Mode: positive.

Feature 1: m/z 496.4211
[85.101,1]
[87.044,2]
[89.060,100]
[107.071,2]
[133.086,63]
[151.097,1]
[177.112,18]
[195.123,4] [C8H19O5+]
[221.137,1]
[239.149,4] [C10H23O6+]
[283.175,57] [C12H27O7+]
Assignment: Likely formula C26H54O7 ([M+NH4]+, ion C26H58NO7+). Estimated probability 0.92. Elutes at 11.3 min.
Structure candidates for C26H54O7 [M+NH4]+, most likely first: 0.30 3,6,9,12,15,18-Hexaoxadotriacontan-1-ol, CCCCCCCCCCCCCCOCCOCCOCCOCCOCCOCCO | 0.07 CCCCCCCCCCCCC(C)OCCOCCOCCOCCOCCOCCO (in silico) | 0.63 something else

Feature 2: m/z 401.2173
[83.049,10] [C5H7O+]
[101.060,39] [C5H9O2+]
[111.044,77] [C6H7O2+]
[129.055,71]
[147.065,35] [C6H11O4+]
[165.091,1]
[183.102,32] [C10H15O3+]
[201.112,100] [C10H17O4+]
[255.159,6] [C14H23O4+]
[311.149,2]
[329.160,4]
[401.217,4] [C20H33O8+ (precursor)]
Assignment: Composition C20H33O8+; not identified further. Estimated probability 1.00. Elutes at 11.4 min.

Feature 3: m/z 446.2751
[95.085,9] [C7H11+]
[101.060,19] [C5H9O2+]
[111.044,34] [C6H7O2+]
[129.055,38]
[147.065,23] [C6H11O4+]
[183.101,16] [C10H15O3+]
[201.112,74] [C10H17O4+]
[211.205,13] [C14H27O+]
[229.217,9] [C14H29O2+]
[243.196,29] [C14H27O3+]
[283.264,100] [C18H35O2+]
[329.161,12]
[401.217,39] [C20H33O8+ loss of C2H7N]
[446.275,92] [C22H40NO8+ (precursor)]
Assignment: Composition C22H40NO8+; not identified further. Estimated probability 0.94. Elutes at 11.4 min.

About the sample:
Source given for the study: environmental samples
MS platform: Q Exactive
Study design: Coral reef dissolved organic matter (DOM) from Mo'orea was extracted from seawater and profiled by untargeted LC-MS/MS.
Method: Q Exactive LC-MS/MS, PPL extract
Setting: coral reef, Mo'orea
Material: seawater DOM (PPL extract)
Project: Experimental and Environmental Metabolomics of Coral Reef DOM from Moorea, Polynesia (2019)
